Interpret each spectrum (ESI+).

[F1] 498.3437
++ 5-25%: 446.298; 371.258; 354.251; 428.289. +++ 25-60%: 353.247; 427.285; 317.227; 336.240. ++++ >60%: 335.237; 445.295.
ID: Likely formula C27H44O7 ([M+NH4]+, ion C27H48NO7+). Elutes at 419 s.
Peak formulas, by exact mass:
  m/z 335.237 C24H31O+
  m/z 353.247 C24H33O2+
  m/z 371.258 C24H35O3+
  m/z 427.285 C27H39O4+
  m/z 445.295 C27H41O5+
Chance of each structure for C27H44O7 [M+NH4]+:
  0.20 CC(CCC(=O)OCC(O)CO)C1CCC2C3C(=O)CC4CC(O)CCC4(C)C3CC(O)C12C (in silico)
  0.80 none of these

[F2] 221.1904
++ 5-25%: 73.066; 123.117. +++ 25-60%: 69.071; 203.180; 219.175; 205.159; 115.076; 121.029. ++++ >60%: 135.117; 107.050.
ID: The ion is C15H25O+. Elutes at 420 s.
Peak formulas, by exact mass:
  m/z 69.071 C5H9+
  m/z 73.066 C4H9O+
  m/z 107.050 C7H7O+
  m/z 123.117 C9H15+
  m/z 135.117 C10H15+
  m/z 203.180 C15H23+
  m/z 205.159 C14H21O+

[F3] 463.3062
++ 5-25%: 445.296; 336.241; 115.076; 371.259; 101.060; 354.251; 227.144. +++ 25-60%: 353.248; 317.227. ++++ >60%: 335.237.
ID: The ion is C27H43O6+. Elutes at 420 s.
Peak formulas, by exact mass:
  m/z 101.060 C5H9O2+
  m/z 115.076 C6H11O2+
  m/z 227.144 C16H19O+
  m/z 317.227 C24H29+
  m/z 335.237 C24H31O+
  m/z 353.248 C24H33O2+
  m/z 371.259 C24H35O3+
  m/z 445.296 C27H41O5+

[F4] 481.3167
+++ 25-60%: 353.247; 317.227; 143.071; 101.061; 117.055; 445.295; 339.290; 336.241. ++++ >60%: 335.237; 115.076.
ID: Likely formula C27H44O7 ([M+H]+, ion C27H45O7+). Elutes at 421 s.
Peak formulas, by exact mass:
  m/z 101.061 C5H9O2+
  m/z 115.076 C6H11O2+
  m/z 117.055 C5H9O3+
  m/z 317.227 C24H29+
  m/z 335.237 C24H31O+
  m/z 339.290 C21H39O3+
  m/z 353.247 C24H33O2+
  m/z 445.295 C27H41O5+

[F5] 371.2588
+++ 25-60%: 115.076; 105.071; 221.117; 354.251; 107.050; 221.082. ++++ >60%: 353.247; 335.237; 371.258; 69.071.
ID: The ion is C24H35O3+. Possibly formed in the source. Possibly an in-source product of F1. Elutes at 421 s.
Peak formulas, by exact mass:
  m/z 69.071 C5H9+
  m/z 105.071 C8H9+
  m/z 107.050 C7H7O+
  m/z 115.076 C6H11O2+
  m/z 221.117 C13H17O3+
  m/z 335.237 C24H31O+
  m/z 353.247 C24H33O2+
  m/z 371.258 precursor

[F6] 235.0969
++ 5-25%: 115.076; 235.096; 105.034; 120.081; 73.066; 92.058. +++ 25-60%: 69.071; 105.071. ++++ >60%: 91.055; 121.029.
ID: The ion is C13H15O4+. Elutes at 423 s.
Peak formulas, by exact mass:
  m/z 69.071 C5H9+
  m/z 73.066 C4H9O+
  m/z 91.055 C7H7+
  m/z 105.034 C7H5O+
  m/z 105.071 C8H9+
  m/z 115.076 C6H11O2+
  m/z 121.029 C7H5O2+
  m/z 235.096 precursor

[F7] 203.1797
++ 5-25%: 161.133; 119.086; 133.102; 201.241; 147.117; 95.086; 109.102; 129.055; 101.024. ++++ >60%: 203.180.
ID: The ion is C15H23+. Elutes at 426 s.
Peak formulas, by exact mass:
  m/z 95.086 C7H11+
  m/z 109.102 C8H13+
  m/z 119.086 C9H11+
  m/z 133.102 C10H13+
  m/z 147.117 C11H15+
  m/z 161.133 C12H17+
  m/z 203.180 precursor

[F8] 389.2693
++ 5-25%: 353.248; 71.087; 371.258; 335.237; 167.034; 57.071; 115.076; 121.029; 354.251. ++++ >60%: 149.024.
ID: The ion is C24H37O4+. Elutes at 427 s.
Peak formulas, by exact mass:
  m/z 57.071 C4H9+
  m/z 71.087 C5H11+
  m/z 115.076 C6H11O2+
  m/z 121.029 C7H5O2+
  m/z 149.024 C8H5O3+
  m/z 167.034 C8H7O4+
  m/z 335.237 C24H31O+
  m/z 353.248 C24H33O2+
  m/z 371.258 C24H35O3+

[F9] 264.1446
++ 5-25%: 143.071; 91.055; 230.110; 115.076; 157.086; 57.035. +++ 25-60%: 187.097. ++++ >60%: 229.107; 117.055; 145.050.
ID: Likely formula C11H18O6 ([M+NH4]+, ion C11H22NO6+). Elutes at 430 s.
Peak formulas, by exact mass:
  m/z 57.035 C3H5O+
  m/z 91.055 C7H7+
  m/z 115.076 C6H11O2+
  m/z 117.055 C5H9O3+
  m/z 145.050 C6H9O4+
  m/z 157.086 C8H13O3+
  m/z 187.097 C9H15O4+
  m/z 229.107 C11H17O5+

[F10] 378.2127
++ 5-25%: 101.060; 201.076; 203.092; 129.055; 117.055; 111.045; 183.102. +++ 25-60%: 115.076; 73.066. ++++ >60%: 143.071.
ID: Likely formula C17H28O8 ([M+NH4]+, ion C17H32NO8+). Elutes at 430 s.
Peak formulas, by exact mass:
  m/z 73.066 C4H9O+
  m/z 101.060 C5H9O2+
  m/z 111.045 C6H7O2+
  m/z 115.076 C6H11O2+
  m/z 117.055 C5H9O3+
  m/z 129.055 C6H9O3+
  m/z 183.102 C10H15O3+
  m/z 201.076 C9H13O5+
  m/z 203.092 C9H15O5+

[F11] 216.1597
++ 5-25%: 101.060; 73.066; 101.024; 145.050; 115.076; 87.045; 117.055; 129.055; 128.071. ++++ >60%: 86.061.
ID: Likely formula C11H21NO3 ([M+H]+, ion C11H22NO3+). Class: Carboxylic acids and derivatives. Elutes at 431 s.
Peak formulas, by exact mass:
  m/z 73.066 C4H9O+
  m/z 86.061 C4H8NO+
  m/z 87.045 C4H7O2+
  m/z 101.024 C4H5O3+
  m/z 101.060 C5H9O2+
  m/z 115.076 C6H11O2+
  m/z 117.055 C5H9O3+
  m/z 128.071 C6H10NO2+
  m/z 129.055 C6H9O3+

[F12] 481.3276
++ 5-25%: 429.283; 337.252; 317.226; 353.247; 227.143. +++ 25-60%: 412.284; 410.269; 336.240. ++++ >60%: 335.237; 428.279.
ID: Likely formula C26H41NO6 ([M+NH4]+, ion C26H45N2O6+). Class: Steroids and steroid derivatives. Elutes at 433 s.
Peak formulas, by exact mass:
  m/z 227.143 C16H19O+
  m/z 317.226 C24H29+
  m/z 335.237 C24H31O+
  m/z 410.269 C26H36NO3+
  m/z 428.279 C26H38NO4+
Chance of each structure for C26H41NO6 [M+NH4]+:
  0.31 7-oxo-glycodeoxycholate, CC(CCC(=O)NCC(=O)O)C1CCC2C3C(=O)CC4CC(O)CCC4(C)C3CC(O)C12C
  0.69 none of these

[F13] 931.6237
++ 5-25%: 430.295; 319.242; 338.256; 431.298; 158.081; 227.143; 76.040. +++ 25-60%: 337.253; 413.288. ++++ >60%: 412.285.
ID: The ion is C52H87N2O12+. Elutes at 434 s.
Peak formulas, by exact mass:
  m/z 76.040 C2H6NO2+
  m/z 158.081 C7H12NO3+
  m/z 227.143 C16H19O+
  m/z 319.242 C24H31+
  m/z 337.253 C24H33O+
  m/z 412.285 C26H38NO3+
  m/z 430.295 C26H40NO4+
Chance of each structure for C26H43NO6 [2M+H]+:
  0.30 glycocholic acid, CC(CCC(=O)NCC(=O)O)C1CCC2C3C(O)CC4CC(O)CCC4(C)C3CC(O)C12C
  0.70 none of these

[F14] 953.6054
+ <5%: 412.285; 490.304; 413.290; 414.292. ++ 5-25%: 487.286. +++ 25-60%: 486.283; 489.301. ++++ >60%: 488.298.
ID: The ion is C52H86N2NaO12+. This ion alone may not settle the call. Elutes at 434 s.

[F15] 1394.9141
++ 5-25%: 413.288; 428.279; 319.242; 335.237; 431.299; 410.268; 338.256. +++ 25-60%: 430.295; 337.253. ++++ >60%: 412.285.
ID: Not annotated. Elutes at 435 s.

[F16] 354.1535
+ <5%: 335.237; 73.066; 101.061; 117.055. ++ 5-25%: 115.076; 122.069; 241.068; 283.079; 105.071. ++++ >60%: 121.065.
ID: Not annotated. Elutes at 436 s.

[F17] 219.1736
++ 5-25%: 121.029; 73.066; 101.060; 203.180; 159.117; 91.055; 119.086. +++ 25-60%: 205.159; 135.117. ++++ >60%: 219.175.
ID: The ion is C15H23O+. Elutes at 436 s.
Peak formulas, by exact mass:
  m/z 73.066 C4H9O+
  m/z 91.055 C7H7+
  m/z 119.086 C9H11+
  m/z 135.117 C10H15+
  m/z 159.117 C12H15+
  m/z 205.159 C14H21O+
  m/z 219.175 precursor
Chance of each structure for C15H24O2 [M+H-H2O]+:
  0.12 2,6-di-tert-butyl-4-methoxyphenol, COc1cc(C(C)(C)C)c(O)c(C(C)(C)C)c1
  0.10 3,5-Di-tert-butyl-4-hydroxybenzyl alcohol, CC(C)(C)c1cc(CO)cc(C(C)(C)C)c1O
  0.78 none of these

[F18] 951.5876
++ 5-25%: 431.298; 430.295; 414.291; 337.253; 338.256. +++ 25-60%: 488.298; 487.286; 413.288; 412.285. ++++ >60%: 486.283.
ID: No annotation. Elutes at 437 s.

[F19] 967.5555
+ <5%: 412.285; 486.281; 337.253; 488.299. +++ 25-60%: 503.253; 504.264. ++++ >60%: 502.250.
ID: Unassigned. Elutes at 438 s.

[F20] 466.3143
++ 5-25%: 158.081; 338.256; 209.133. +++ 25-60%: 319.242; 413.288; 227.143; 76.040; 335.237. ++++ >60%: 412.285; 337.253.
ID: Level 3: C26H43NO6 | [M+H]+ | glycocholic acid or isomer | C(C)(CCC(=O)NCC(=O)O)C1CCC2C3C(O)CC4CC(O)CCC4(C)C3CC(O)C12C. Elutes at 438 s.
Peak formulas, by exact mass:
  m/z 76.040 C2H6NO2+
  m/z 158.081 C7H12NO3+
  m/z 209.133 C16H17+
  m/z 227.143 C16H19O+
  m/z 319.242 C24H31+
  m/z 337.253 C24H33O+
  m/z 412.285 C26H38NO3+

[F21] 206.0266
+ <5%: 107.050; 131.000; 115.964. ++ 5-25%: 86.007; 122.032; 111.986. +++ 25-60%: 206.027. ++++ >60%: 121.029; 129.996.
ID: Likely formula C10H7NO2S ([M+H]+, ion C10H8NO2S+). Class: Organooxygen compounds. Elutes at 439 s.
Peak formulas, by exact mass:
  m/z 86.007 C3H4NS+
  m/z 107.050 C7H7O+
  m/z 111.986 C4H2NOS+
  m/z 121.029 C7H5O2+
  m/z 129.996 C4H4NO2S+
  m/z 206.027 precursor
Chance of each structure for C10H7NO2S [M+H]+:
  0.44 (4-hydroxyphenyl)-(1,3-thiazol-2-yl)methanone, O=C(c1ccc(O)cc1)c1nccs1
  0.32 (2-hydroxyphenyl)-(1,3-thiazol-2-yl)methanone, O=C(c1nccs1)c1ccccc1O
  0.24 none of these

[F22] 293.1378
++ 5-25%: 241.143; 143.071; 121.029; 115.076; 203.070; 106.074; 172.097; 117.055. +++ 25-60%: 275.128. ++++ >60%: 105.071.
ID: Likely formula C16H20O5 ([M+H]+, ion C16H21O5+). Elutes at 439 s.
Peak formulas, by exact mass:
  m/z 105.071 C8H9+
  m/z 115.076 C6H11O2+
  m/z 117.055 C5H9O3+
  m/z 121.029 C7H5O2+
  m/z 203.070 C12H11O3+
  m/z 275.128 C16H19O4+

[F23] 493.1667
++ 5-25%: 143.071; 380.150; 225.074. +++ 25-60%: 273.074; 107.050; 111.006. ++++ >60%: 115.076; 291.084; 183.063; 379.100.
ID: Likely formula C22H30O11 ([M+Na]+, ion C22H30NaO11+). Elutes at 440 s.
Peak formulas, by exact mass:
  m/z 107.050 C7H7O+
  m/z 111.006 C3H4NaO3+
  m/z 115.076 C6H11O2+
  m/z 183.063 C7H12NaO4+
  m/z 225.074 C9H14NaO5+
  m/z 273.074 C13H14NaO5+
  m/z 291.084 C13H16NaO6+
  m/z 379.100 C16H20NaO9+
  m/z 380.150 C19H24O8+•

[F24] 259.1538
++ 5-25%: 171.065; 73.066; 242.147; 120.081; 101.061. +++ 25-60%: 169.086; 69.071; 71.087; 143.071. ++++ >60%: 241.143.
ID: Best formula C13H22O5 as [M+H]+; not identified further. Elutes at 440 s.
Peak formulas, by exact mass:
  m/z 69.071 C5H9+
  m/z 71.087 C5H11+
  m/z 73.066 C4H9O+
  m/z 101.061 C5H9O2+
  m/z 169.086 C9H13O3+
  m/z 171.065 C8H11O4+
  m/z 241.143 C13H21O4+

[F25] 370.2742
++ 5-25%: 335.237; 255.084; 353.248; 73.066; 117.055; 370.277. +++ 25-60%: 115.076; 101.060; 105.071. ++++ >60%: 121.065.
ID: The ion is C24H36NO2+. Elutes at 442 s.
Peak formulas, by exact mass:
  m/z 73.066 C4H9O+
  m/z 101.060 C5H9O2+
  m/z 105.071 C8H9+
  m/z 115.076 C6H11O2+
  m/z 121.065 C8H9O+
  m/z 335.237 C24H31O+
  m/z 353.248 C24H33O2+
  m/z 370.277 precursor

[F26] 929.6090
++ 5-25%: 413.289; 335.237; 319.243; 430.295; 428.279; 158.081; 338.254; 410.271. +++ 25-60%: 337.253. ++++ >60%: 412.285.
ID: No annotation. Elutes at 442 s.

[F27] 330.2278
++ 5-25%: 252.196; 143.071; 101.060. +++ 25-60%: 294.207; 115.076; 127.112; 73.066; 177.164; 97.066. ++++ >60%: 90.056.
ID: Likely formula C17H31NO5 ([M+H]+, ion C17H32NO5+). Elutes at 447 s.
Peak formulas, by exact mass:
  m/z 73.066 C4H9O+
  m/z 90.056 C3H8NO2+
  m/z 97.066 C6H9O+
  m/z 101.060 C5H9O2+
  m/z 115.076 C6H11O2+
  m/z 127.112 C8H15O+
  m/z 177.164 C13H21+
  m/z 252.196 C15H26NO2+
  m/z 294.207 C17H28NO3+

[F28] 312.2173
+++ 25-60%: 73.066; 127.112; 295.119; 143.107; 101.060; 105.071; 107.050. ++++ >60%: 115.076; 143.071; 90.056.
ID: The ion is C17H30NO4+. Elutes at 447 s.
Peak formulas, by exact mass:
  m/z 73.066 C4H9O+
  m/z 90.056 C3H8NO2+
  m/z 101.060 C5H9O2+
  m/z 105.071 C8H9+
  m/z 107.050 C7H7O+
  m/z 115.076 C6H11O2+
  m/z 127.112 C8H15O+
  m/z 143.107 C8H15O2+

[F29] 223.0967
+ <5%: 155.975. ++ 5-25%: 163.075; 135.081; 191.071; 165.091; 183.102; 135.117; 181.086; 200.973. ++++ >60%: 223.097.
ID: The ion is C12H15O4+. Elutes at 448 s.
Peak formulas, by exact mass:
  m/z 135.081 C9H11O+
  m/z 135.117 C10H15+
  m/z 163.075 C10H11O2+
  m/z 165.091 C10H13O2+
  m/z 181.086 C10H13O3+
  m/z 191.071 C11H11O3+
  m/z 223.097 precursor

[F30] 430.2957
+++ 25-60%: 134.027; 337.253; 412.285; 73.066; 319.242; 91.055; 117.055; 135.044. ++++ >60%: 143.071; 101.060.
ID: glycocholic acid, CC(CCC(=O)NCC(=O)O)C1CCC2C3C(O)CC4CC(O)CCC4(C)C3CC(O)C12C or a close isomer (C26H43NO6, [M+H-2H2O]+). Class: Steroids and steroid derivatives. Elutes at 448 s.
Peak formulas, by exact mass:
  m/z 73.066 C4H9O+
  m/z 91.055 C7H7+
  m/z 101.060 C5H9O2+
  m/z 117.055 C5H9O3+
  m/z 135.044 C8H7O2+
  m/z 319.242 C24H31+
  m/z 337.253 C24H33O+
  m/z 412.285 C26H38NO3+
Chance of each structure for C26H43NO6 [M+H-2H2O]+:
  0.10 glycocholic acid, CC(CCC(=O)NCC(=O)O)C1CCC2C3C(O)CC4CC(O)CCC4(C)C3CC(O)C12C
  0.90 none of these

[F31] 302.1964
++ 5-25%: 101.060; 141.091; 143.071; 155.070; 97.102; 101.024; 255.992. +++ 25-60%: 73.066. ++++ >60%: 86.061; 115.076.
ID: The ion is C15H28NO5+. Elutes at 449 s.
Peak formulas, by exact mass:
  m/z 73.066 C4H9O+
  m/z 86.061 C4H8NO+
  m/z 97.102 C7H13+
  m/z 101.024 C4H5O3+
  m/z 101.060 C5H9O2+
  m/z 115.076 C6H11O2+
  m/z 141.091 C8H13O2+
  m/z 155.070 C8H11O3+
Chance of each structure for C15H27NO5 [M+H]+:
  0.12 O=C(O)CCCCCCCCCC(=O)NCCCC(=O)O (in silico)
  0.88 none of these

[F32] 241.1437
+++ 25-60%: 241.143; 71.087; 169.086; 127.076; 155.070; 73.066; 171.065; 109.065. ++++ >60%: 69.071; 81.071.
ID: The ion is C13H21O4+. This ion alone may not settle the call. Elutes at 452 s.
Peak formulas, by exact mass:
  m/z 69.071 C5H9+
  m/z 71.087 C5H11+
  m/z 73.066 C4H9O+
  m/z 81.071 C6H9+
  m/z 109.065 C7H9O+
  m/z 127.076 C7H11O2+
  m/z 155.070 C8H11O3+
  m/z 169.086 C9H13O3+
  m/z 171.065 C8H11O4+
  m/z 241.143 precursor

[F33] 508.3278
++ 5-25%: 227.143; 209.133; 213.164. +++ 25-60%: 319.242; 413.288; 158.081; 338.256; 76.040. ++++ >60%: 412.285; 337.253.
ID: Likely formula C28H45NO7 ([M+H]+, ion C28H46NO7+). Elutes at 452 s.
Peak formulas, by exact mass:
  m/z 76.040 C2H6NO2+
  m/z 158.081 C7H12NO3+
  m/z 209.133 C16H17+
  m/z 213.164 C16H21+
  m/z 227.143 C16H19O+
  m/z 412.285 C26H38NO3+

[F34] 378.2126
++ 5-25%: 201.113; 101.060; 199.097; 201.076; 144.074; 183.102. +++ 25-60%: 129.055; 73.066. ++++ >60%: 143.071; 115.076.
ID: Likely formula C17H28O8 ([M+NH4]+, ion C17H32NO8+). Elutes at 453 s.
Peak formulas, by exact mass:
  m/z 73.066 C4H9O+
  m/z 101.060 C5H9O2+
  m/z 115.076 C6H11O2+
  m/z 129.055 C6H9O3+
  m/z 183.102 C10H15O3+
  m/z 199.097 C10H15O4+
  m/z 201.076 C9H13O5+
  m/z 201.113 C10H17O4+

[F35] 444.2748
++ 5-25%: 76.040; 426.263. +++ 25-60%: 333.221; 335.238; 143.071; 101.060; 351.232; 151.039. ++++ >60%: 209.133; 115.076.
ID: Best ion formula, uncertain: C26H38NO5+. Class: Steroids and steroid derivatives. Elutes at 454 s.
Peak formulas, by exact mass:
  m/z 76.040 C2H6NO2+
  m/z 101.060 C5H9O2+
  m/z 115.076 C6H11O2+
  m/z 151.039 C8H7O3+
  m/z 209.133 C16H17+
  m/z 333.221 C24H29O+
  m/z 335.238 C24H31O+
  m/z 351.232 C24H31O2+
  m/z 426.263 C26H36NO4+

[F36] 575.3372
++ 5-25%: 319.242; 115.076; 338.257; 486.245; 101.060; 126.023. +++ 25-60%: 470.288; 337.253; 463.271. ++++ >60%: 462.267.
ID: Likely formula C28H47NO8S ([M+NH4]+, ion C28H51N2O8S+). Class: Steroids and steroid derivatives. Elutes at 457 s.
Peak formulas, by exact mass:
  m/z 101.060 C5H9O2+
  m/z 115.076 C6H11O2+
  m/z 126.023 C2H8NO3S+
  m/z 319.242 C16H35N2O2S+
  m/z 337.253 C16H37N2O3S+
  m/z 462.267 C26H40NO4S+
  m/z 470.288 C25H42O8+•

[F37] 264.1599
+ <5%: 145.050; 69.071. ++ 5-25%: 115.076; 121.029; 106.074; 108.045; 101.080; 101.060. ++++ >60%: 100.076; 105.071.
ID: Likely formula C15H21NO3 ([M+H]+, ion C15H22NO3+). Elutes at 460 s.
Peak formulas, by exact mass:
  m/z 69.071 C5H9+
  m/z 100.076 C5H10NO+
  m/z 101.060 C5H9O2+
  m/z 105.071 C8H9+
  m/z 108.045 C6H6NO+
  m/z 115.076 C6H11O2+
  m/z 121.029 C7H5O2+

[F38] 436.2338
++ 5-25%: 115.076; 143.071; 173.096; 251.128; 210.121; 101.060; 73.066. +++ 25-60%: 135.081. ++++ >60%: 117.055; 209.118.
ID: Likely formula C23H30O7 ([M+NH4]+, ion C23H34NO7+). Class: Benzene and substituted derivatives. Elutes at 462 s.
Peak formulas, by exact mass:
  m/z 73.066 C4H9O+
  m/z 101.060 C5H9O2+
  m/z 115.076 C6H11O2+
  m/z 117.055 C5H9O3+
  m/z 135.081 C9H11O+
  m/z 173.096 C12H13O+
  m/z 209.118 C12H17O3+
  m/z 251.128 C14H19O4+

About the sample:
Species: Fusarium fujikuroi
Instrument: Q Exactive
Treatment: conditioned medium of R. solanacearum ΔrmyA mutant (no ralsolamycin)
Medium: high-nitrogen ICI medium (60 mM NH4NO3)
Material: culture extract
Study: Fusarium
